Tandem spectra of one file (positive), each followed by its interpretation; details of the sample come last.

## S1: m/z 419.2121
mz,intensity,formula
219.134,999,C9H19N2O4+
86.096,865,C5H12N+
173.092,666,C7H13N2O3+
132.102,619,C6H14NO2+
173.128,564,C8H17N2O2+
74.060,560,C3H8NO+
102.055,528,C4H8NO2+
201.087,517,C8H13N2O4+
72.081,506,C4H10N+
233.149,431,C10H21N2O4+
201.124,373,C9H17N2O3+
70.065,280,C4H8N+
60.045,230,C2H6NO+
215.139,224,C10H19N2O3+
288.123,215,C16H18NO4+
155.082,213,C7H11N2O2+
217.082,203,C8H13N2O5+
141.066,196,C6H9N2O2+
Assignment: C17H31N4O8+; most likely C17H30N4O8 as [M+H]+. No structure assigned. Class: Polypeptides. Retention time: 1.3 min.

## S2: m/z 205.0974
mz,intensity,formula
188.071,999,C11H10NO2+ loss of NH3
146.060,739,C9H8NO+ loss of C2H5NO
178.050,312,
189.074,164,
144.081,121,C10H10N+ loss of CH3NO2
147.064,92,
118.065,81,C8H8N+ loss of C3H5NO2
159.092,81,C10H11N2+ loss of CH2O2
132.081,46,C9H10N+ loss of C2H3NO2
170.060,41,C11H8NO+ loss of H2O + NH3
Assignment: Neutral formula C11H12N2O2 ([M+H]+); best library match Tryptophan, SMILES NC(Cc1c[nH]c2ccccc12)C(=O)O. The spectrum does not separate it from O=C(O)CNCc1c[nH]c2ccccc12. Retention time: 1.4 min.

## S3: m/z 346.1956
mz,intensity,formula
86.096,999,C5H12N+
72.081,726,C4H10N+
199.181,407,C11H23N2O+
229.118,294,C10H17N2O4+
201.124,240,C9H17N2O3+
227.175,123,C12H23N2O2+
70.065,118,C4H8N+
183.113,91,C9H15N2O2+
102.055,85,C4H8NO2+
200.184,65,
87.100,62,
118.086,53,C5H12NO2+
84.044,46,C4H6NO+
217.155,43,C10H21N2O3+
169.134,42,C9H17N2O+
230.121,41,
Assignment: C15H28N3O6+; most likely C15H27N3O6 as [M+H]+. No structure assigned. Retention time: 1.4 min.

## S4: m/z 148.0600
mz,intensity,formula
84.044,999,C4H6NO+ loss of CH2O2 + H2O
102.055,372,C4H8NO2+ loss of CH2O2
84.081,358,
130.050,300,C5H8NO3+ loss of H2O
130.086,170,
56.050,150,C3H6N+ loss of C2H4O4
104.053,137,
122.019,130,
133.032,105,
85.049,63,
148.062,57,C5H10NO4+ precursor
121.065,56,
125.961,54,
130.967,54,
121.028,54,
121.968,52,
126.974,43,
Assignment: C5H9NO4, seen as [M+H]+; assigned to glutamic acid, NC(CCC(=O)O)C(=O)O. Class: Carboxylic acids and derivatives. Retention time: 1.4 min.
Structure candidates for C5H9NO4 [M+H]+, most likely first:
glutamic acid, NC(CCC(=O)O)C(=O)O, p=0.96
something else, p=0.04

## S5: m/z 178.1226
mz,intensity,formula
178.123,999,C11H16NO+ precursor
120.081,730,C8H10N+ loss of C3H6O
119.049,463,C8H7O+ loss of C3H9N
160.076,328,
58.066,199,C3H8N+
84.081,167,C5H10N+ loss of C6H6O
72.081,133,C4H10N+
91.054,129,C7H7+ loss of C4H9NO
172.953,92,
86.096,80,C5H12N+ loss of C6H4O
129.102,70,
88.021,66,
155.975,61,
174.985,59,
121.065,53,C8H9O+ loss of C3H7N
70.065,51,C4H8N+
120.054,48,
161.081,36,
Assignment: Composition C11H16NO+; not identified further. Retention time: 1.4 min.
Structure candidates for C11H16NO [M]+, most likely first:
trimethyl(phenacyl)azanium, C[N+](C)(C)CC(=O)c1ccccc1, p=0.39
something else, p=0.61

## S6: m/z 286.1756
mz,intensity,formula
70.065,999,C4H8N+
127.087,465,C6H11N2O+
86.096,356,C5H12N+
155.081,355,C7H11N2O2+
116.071,218,C5H10NO2+
72.081,132,C4H10N+
286.175,109,C13H24N3O4+ precursor
142.123,102,C8H16NO+
143.118,97,C7H15N2O+
229.154,91,C11H21N2O3+ loss of C2H3NO
84.081,60,C5H10N+
129.102,59,C6H13N2O+
206.118,44,C12H16NO2+ loss of CH8N2O2
71.069,43,
147.113,41,C6H15N2O2+
Assignment: C13H24N3O4+; most likely C13H23N3O4 as [M+H]+. No structure assigned. Retention time: 1.5 min.
Structure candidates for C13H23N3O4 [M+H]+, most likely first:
Gly-Pro-Ile, CCC(C)C(NC(=O)C1CCCN1C(=O)CN)C(=O)O, p=0.15
Gly-Pro-Leu, CC(C)CC(NC(=O)C1CCCN1C(=O)CN)C(=O)O, p=0.10
something else, p=0.75

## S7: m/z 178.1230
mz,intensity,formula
178.123,999,C11H16NO+ precursor
119.049,509,C8H7O+ loss of C3H9N
58.066,209,C3H8N+
120.081,182,C8H10N+ loss of C3H6O
91.054,153,C7H7+ loss of C4H9NO
105.033,88,C7H5O+ loss of C4H11N
88.022,71,
84.081,70,C5H10N+ loss of C6H6O
72.082,68,C4H10N+
172.952,66,
174.985,64,
86.096,53,C5H12N+ loss of C6H4O
120.054,51,
70.066,49,C4H8N+
134.062,39,
155.977,34,
160.077,31,
129.104,30,
Assignment: Composition C11H16NO+; not identified further. Retention time: 1.6 min.
Structure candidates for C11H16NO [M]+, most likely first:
trimethyl(phenacyl)azanium, C[N+](C)(C)CC(=O)c1ccccc1, p=0.42
something else, p=0.58

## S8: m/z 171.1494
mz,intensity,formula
171.149,999,C9H19N2O+ precursor
89.071,919,C3H9N2O+ loss of C6H10
72.081,845,C4H10N+ loss of C5H9NO
72.045,589,C3H6NO+ loss of C6H13N
86.096,509,C5H12N+ loss of C4H7NO
148.977,414,
99.080,373,C6H11O+ loss of C3H8N2
150.014,335,
126.092,246,C7H12NO+ loss of C2H7N
143.118,223,C7H15N2O+ loss of C2H4
83.086,210,C6H11+ loss of C3H8N2O
122.019,182,
81.070,127,C6H9+ loss of C3H10N2O
55.055,125,C4H7+
130.968,122,
69.071,83,C5H9+
125.962,82,
132.006,81,
Assignment: C9H19N2O+; most likely C9H18N2O as [M+H]+. No structure assigned. Retention time: 1.9 min.
Structure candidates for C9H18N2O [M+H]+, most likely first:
3-Cyclohexyl-1,1-dimethylurea, CN(C)C(=O)NC1CCCCC1, p=0.16
something else, p=0.84

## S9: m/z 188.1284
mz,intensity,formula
138.092,999,C8H12NO+ loss of CH6O2
170.118,534,C9H16NO2+ loss of H2O
110.097,434,C7H12N+ loss of C2H6O3
156.102,347,C8H14NO2+ loss of CH4O
86.096,146,C5H12N+
140.107,144,C8H14NO+ loss of CH4O2
110.060,100,C6H8NO+ loss of C3H10O2
139.095,94,
134.036,92,
125.031,84,
83.086,81,C6H11+
95.086,65,C7H11+ loss of C2H7NO3
88.022,64,
157.106,59,
125.096,58,C8H13O+ loss of CH5NO2
69.070,57,C5H9+
72.082,48,C4H10N+
183.064,47,
Assignment: C9H18NO3+; most likely C9H17NO3 as [M+H]+. No structure assigned. Retention time: 2.2 min.

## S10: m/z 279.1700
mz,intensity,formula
120.081,999,C8H10N+
86.096,427,C5H12N+
121.084,101,
279.170,50,C15H23N2O3+ precursor
Assignment: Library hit: H-Phe-Leu-OH; C15H22N2O3; [M+H]+; CC(C)CC(NC(=O)C(N)Cc1ccccc1)C(=O)O. Ambiguous: Phenylalanylisoleucine (CCC(C)C(NC(=O)C(N)Cc1ccccc1)C(=O)O) fits too. Retention time: 2.3 min.

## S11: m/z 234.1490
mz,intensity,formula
234.149,999,C14H20NO2+ precursor
216.138,295,C14H18NO+ loss of H2O
192.138,260,C12H18NO+ loss of C2H2O
176.107,230,C11H14NO+ loss of C3H6O
148.076,227,C9H10NO+ loss of C5H10O
120.081,149,C8H10N+
59.050,69,C3H7O+
188.107,58,C12H14NO+ loss of C2H6O
217.141,53,
150.091,49,C9H12NO+ loss of C5H8O
193.142,45,
217.107,41,
137.084,38,C8H11NO+•
192.102,37,C11H14NO2+ loss of C3H6
201.115,36,C13H15NO+•
190.123,34,C12H16NO+ loss of C2H4O
218.155,32,
164.107,31,C10H14NO+ loss of C4H6O
Assignment: Composition C14H20NO2+; not identified further. Retention time: 2.4 min.

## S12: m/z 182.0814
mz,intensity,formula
164.071,999,C9H10NO2+ loss of H2O
136.076,921,C8H10NO+ loss of CH2O2
165.074,129,
113.964,114,
137.079,95,
131.974,62,
Assignment: C9H12NO3+; most likely C9H11NO3 as [M+H]+. No structure assigned. Retention time: 2.4 min.

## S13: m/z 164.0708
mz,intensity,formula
136.076,999,C8H10NO+ loss of CO
164.070,252,C9H10NO2+ precursor
120.081,168,C8H10N+ loss of CO2
120.045,103,C7H6NO+ loss of C2H4O
137.079,101,
148.039,53,C8H6NO2+ loss of CH4
Assignment: Composition C9H10NO2+; not identified further. Retention time: 2.4 min.

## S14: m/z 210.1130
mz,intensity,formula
124.076,999,C7H10NO+ loss of C4H6O2
210.113,350,C11H16NO3+ precursor
164.107,291,C10H14NO+ loss of CH2O2
192.102,180,C11H14NO2+ loss of H2O
86.096,99,C5H12N+
194.118,88,
165.091,82,C10H13O2+ loss of CH3NO
125.081,76,
95.086,69,C7H11+
123.081,65,C8H11O+ loss of C3H5NO2
165.111,63,
70.065,58,C4H8N+
97.065,57,C6H9O+
167.094,53,
96.082,49,C6H10N+
119.087,44,
122.098,44,
140.109,41,
Assignment: Composition C11H16NO3+; not identified further. Retention time: 2.6 min.

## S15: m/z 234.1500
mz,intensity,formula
234.149,999,C14H20NO2+ precursor
216.138,318,C14H18NO+ loss of H2O
192.138,263,C12H18NO+ loss of C2H2O
176.107,225,C11H14NO+ loss of C3H6O
148.076,225,C9H10NO+ loss of C5H10O
173.117,103,
59.050,72,C3H7O+
217.141,61,
201.115,52,C13H15NO+•
188.110,48,
193.142,45,
150.091,44,C9H12NO+ loss of C5H8O
192.102,42,C11H14NO2+ loss of C3H6
155.107,41,C9H15O2+ loss of C5H5N
177.111,36,
190.123,33,C12H16NO+ loss of C2H4O
137.084,32,C8H11NO+•
163.099,30,
Assignment: Composition C14H20NO2+; not identified further. Retention time: 2.6 min.

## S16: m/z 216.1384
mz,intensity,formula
216.138,999,C14H18NO+ precursor
201.115,479,C13H15NO+•
188.107,432,C12H14NO+ loss of C2H4
173.083,202,C11H11NO+•
202.123,94,C13H16NO+ loss of CH2
189.111,69,
187.099,63,C12H13NO+•
72.081,62,C4H10N+
70.065,52,C4H8N+
172.078,51,
199.114,34,
56.966,32,
130.077,32,
155.072,28,
171.119,27,
81.071,26,C6H9+
Assignment: C14H18NO+; most likely C14H17NO as [M+H]+. No structure assigned. Retention time: 2.9 min.

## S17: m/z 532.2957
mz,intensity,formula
86.096,999,C5H12N+
126.022,919,C2H8NO3S+
335.236,784,C24H31O+
70.065,574,C4H8N+
72.081,544,C4H10N+
159.092,511,
460.251,382,C26H38NO4S+ loss of H8O4
120.081,366,C8H10N+
208.064,303,C7H14NO4S+
478.263,290,C26H40NO5S+ loss of 3 H2O
317.226,244,C24H29+
336.240,234,
229.155,229,
353.247,203,C24H33O2+
461.254,153,
215.139,151,
227.143,140,C16H19O+
136.076,140,C8H10NO+
Assignment: C26H46NO8S+; most likely C26H45NO8S as [M+H]+. No structure assigned. Class: Steroids and steroid derivatives. Retention time: 2.9 min.
Structure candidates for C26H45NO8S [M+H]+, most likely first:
CC(CCC(=O)NCCS(=O)(=O)O)C1CCC2(O)C3C(O)CC4CC(O)CC(O)C4(C)C3CCC12C, p=0.04
CC(CCC(=O)NCCS(=O)(=O)O)C1CCC2C3C(O)C(O)C4CC(O)CCC4(C)C3CC(O)C12C (in silico), p=0.03
CC(CCC(=O)NCCS(=O)(=O)O)C1C(O)CC2C3C(O)C(O)C4CC(O)CCC4(C)C3CCC21C (in silico), p=0.03
something else, p=0.90

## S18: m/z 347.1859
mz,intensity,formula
283.168,999,C19H23O2+ loss of CH2O2 + H2O
313.179,755,
329.175,650,C20H25O4+ loss of H2O
331.190,535,
225.127,370,C16H17O+
267.174,316,C19H23O+ loss of CH4O4
295.169,268,
284.172,259,
203.107,244,C13H15O2+
347.186,239,C20H27O5+ precursor
209.133,238,C16H17+
289.179,236,C18H25O3+ loss of C2H2O2
265.158,190,C19H21O+ loss of CH6O4
330.182,184,C20H26O4+•
86.096,184,
147.081,176,C10H11O+
59.050,171,C3H7O+
107.086,136,C8H11+
Assignment: Level 4: C20H27O5+. Retention time: 2.9 min.

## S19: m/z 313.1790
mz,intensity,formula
267.174,999,C19H23O+ loss of CH2O2
215.180,969,C16H23+ loss of C4H2O3
313.180,940,C20H25O3+ precursor
297.185,852,
239.179,779,C18H23+ loss of C2H2O3
251.179,708,C19H23+ loss of CH2O3
269.189,625,C19H25O+ loss of CO2
209.133,598,C16H17+
183.117,539,C14H15+
159.117,510,C12H15+
285.184,448,C19H25O2+ loss of CO
133.101,420,C10H13+
197.133,401,C15H17+
249.164,392,C19H21+ loss of CH2O2 + H2O
173.096,369,C12H13O+
145.101,351,C11H13+
81.070,324,C6H9+
145.065,316,C10H9O+
Assignment: Level 4: C20H25O3+. Retention time: 3.0 min.

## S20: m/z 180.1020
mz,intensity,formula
138.092,999,C8H12NO+ loss of C2H2O
180.102,562,C10H14NO2+ precursor
139.095,104,
110.060,70,C6H8NO+ loss of C4H6O
135.081,49,C9H11O+ loss of CH3NO
121.101,48,C9H13+ loss of CHNO2
136.076,40,C8H10NO+ loss of C2H4O
120.081,40,C8H10N+ loss of C2H4O2
Assignment: Composition C10H14NO2+; not identified further. Retention time: 3.1 min.

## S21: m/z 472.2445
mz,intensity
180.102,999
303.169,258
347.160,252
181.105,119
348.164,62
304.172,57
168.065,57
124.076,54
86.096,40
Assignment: Not annotated. Retention time: 3.3 min.

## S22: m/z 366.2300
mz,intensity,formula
267.174,999,C19H23O+ loss of CH9NO4
331.190,369,C20H27O4+ loss of H2O + NH3
211.112,264,
285.184,257,C19H25O2+ loss of CH7NO3
268.177,235,
313.179,196,C20H25O3+ loss of 2 H2O + NH3
332.193,115,
59.050,106,C3H7O+
209.133,93,
249.163,75,C19H21+
286.187,57,
314.182,50,
173.096,49,C12H13O+
212.115,47,
187.112,45,C13H15O+
Assignment: C20H32NO5+; most likely C20H28O5 as [M+NH4]+. No structure assigned. Class: Prenol lipids. Retention time: 3.3 min.

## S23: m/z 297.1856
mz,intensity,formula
297.184,999,C20H25O2+ precursor
251.179,896,C19H23+ loss of CH2O2
157.101,556,C12H13+
145.101,404,C11H13+
252.183,265,
195.117,246,C15H15+
282.161,238,C19H22O2+•
253.195,195,C19H25+ loss of CO2
126.092,170,
131.086,157,C10H11+
211.148,151,C16H19+ loss of C4H6O2
95.086,144,C7H11+
181.101,141,C14H13+
159.117,128,C12H15+
209.132,117,C16H17+ loss of C4H8O2
83.086,115,C6H11+
171.117,115,C13H15+
107.086,108,C8H11+
Assignment: Composition C20H25O2+; not identified further. Retention time: 3.4 min.
Structure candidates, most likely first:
CC(C)(O)c1ccc2c(c1)C(O)CC1C(C)(C(=O)O)CCCC21C as [M+H-2H2O]+, p=0.19
C=C(C)c1ccc2c(c1)C=CC1C(C)(C(=O)O)CCCC21C as [M+H]+, p=0.05
something else, p=0.76

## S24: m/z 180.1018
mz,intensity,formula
180.102,999,C10H14NO2+ precursor
120.081,145,C8H10N+ loss of C2H4O2
121.089,66,C8H11N+•
162.091,65,C10H12NO+ loss of H2O
120.045,21,C7H6NO+ loss of C3H8O
138.092,20,C8H12NO+ loss of C2H2O
136.076,19,C8H10NO+ loss of C2H4O
170.059,14,
164.073,10,
121.103,10,
134.098,10,
147.046,10,
137.062,8,
161.056,8,
93.071,8,C7H9+ loss of C3H5NO2
135.118,8,
107.087,7,C8H11+ loss of C2H3NO2
123.082,7,
Assignment: Composition C10H14NO2+; not identified further. Retention time: 3.4 min.

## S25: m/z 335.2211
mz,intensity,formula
165.091,999,C10H13O2+
259.205,273,C18H27O+ loss of C2H4O3
289.215,263,C19H29O2+ loss of CH2O2
305.210,217,C19H29O3+ loss of CH2O
271.205,187,C19H27O+ loss of CH2O2 + H2O
287.200,175,C19H27O2+ loss of CH4O2
95.085,154,C7H11+
109.101,149,C8H13+
261.148,148,C16H21O3+ loss of C4H10O
164.070,143,
208.097,134,
147.117,124,C11H15+
253.195,122,C19H25+ loss of CH6O4
241.195,122,C18H25+ loss of C2H6O4
159.117,109,C12H15+
184.097,108,
138.093,107,
193.122,103,C12H17O2+
Assignment: Composition C20H31O4+; not identified further. Retention time: 3.5 min.

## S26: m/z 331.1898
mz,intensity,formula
267.174,999,C19H23O+ loss of CH2O2 + H2O
211.112,496,C15H15O+
285.184,426,C19H25O2+ loss of CH2O2
331.190,264,C20H27O4+ precursor
268.177,252,
314.174,205,
209.132,164,C16H17+
249.163,106,C19H21+ loss of CH6O4
286.187,102,
173.096,100,C12H13O+
313.179,92,C20H25O3+ loss of H2O
95.085,91,C7H11+
212.115,91,
269.189,85,C19H25O+ loss of CH2O3
187.112,82,C13H15O+
211.145,72,
161.096,70,C11H13O+
107.085,69,C8H11+
Assignment: Composition C20H27O4+; not identified further. Class: Prenol lipids. Retention time: 3.5 min.

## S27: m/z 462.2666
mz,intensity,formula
126.022,999,C2H8NO3S+
337.252,492,C24H33O+
462.267,489,C26H40NO4S+ precursor
319.241,300,C24H31+
199.148,276,C15H19+
208.064,262,C7H14NO4S+
209.133,243,C16H17+
159.117,221,C12H15+
227.143,217,C16H19O+
213.164,180,C16H21+
81.070,152,
338.255,147,
161.132,145,C12H17+
145.101,132,C11H13+
185.133,129,C14H17+
133.101,116,C10H13+
107.086,115,C8H11+
147.117,105,C11H15+
Assignment: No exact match. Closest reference: Taurodeoxycholic acid, CC(CCC(=O)NCCS(=O)(=O)O)C1CCC2C3CCC4CC(O)CCC4(C)C3CC(O)C12C ([M+H-2H2O]+ 464.2829), shifted by -2.0157 (-H2). (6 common, 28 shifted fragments) That gives C26H40NO4S+. The link is tentative. Retention time: 3.5 min.

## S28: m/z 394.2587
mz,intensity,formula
267.174,999,C19H23O+
331.190,657,C20H27O4+ loss of C2H9NO
285.184,295,C19H25O2+
268.177,247,
211.112,234,C15H15O+
332.192,208,
315.194,207,C20H27O3+ loss of C2H9NO2
313.179,186,C20H25O3+ loss of C2H11NO2
269.189,143,C19H25O+
145.065,120,C10H9O+
209.133,110,C16H17+
109.101,97,C8H13+
95.085,95,C7H11+
126.022,73,
249.163,73,C19H21+
376.250,71,C22H34NO4+ loss of H2O
351.215,71,C20H31O5+ loss of C2H5N
81.070,70,C6H9+
Assignment: Composition C22H36NO5+; not identified further. Class: Prenol lipids. Retention time: 3.5 min.

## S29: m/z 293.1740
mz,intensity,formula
247.169,999,C16H23O2+ loss of CH2O2
229.159,402,C16H21O+ loss of CH2O2 + H2O
275.164,229,C17H23O3+ loss of H2O
248.172,220,
201.164,122,C15H21+ loss of C2H4O4
95.085,100,C7H11+
211.148,99,C16H19+ loss of CH6O4
230.162,91,
109.101,91,C8H13+
219.174,86,C15H23O+ loss of C2H2O3
171.117,79,C13H15+
123.117,70,
173.096,65,C12H13O+
81.070,63,C6H9+
97.065,62,C6H9O+
159.117,60,C12H15+
123.081,53,C8H11O+
119.086,52,C9H11+
Assignment: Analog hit: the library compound | CC(C(=O)O)=C1CCC2(C)CCC(O)C(C)C2C1=O | [M+H]+ | delta +26.0157 | +C2H2. 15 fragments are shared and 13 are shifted. Ion C17H25O4+, neutral C17H24O4. Suggests C2H2 more (two carbons and a double bond). The link is tentative. Retention time: 3.5 min.

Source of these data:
Organism: Mus musculus
Mass spectrometer: Q Exactive
Sample: health: obstructive sleep apnea model; material: feces; medium: high-fat diet; treatment: intermittent hypoxia and hypercapnia; method: RPLC positive mode Q Exactive; genotype: Ldlr knockout; time: age 11 weeks
Data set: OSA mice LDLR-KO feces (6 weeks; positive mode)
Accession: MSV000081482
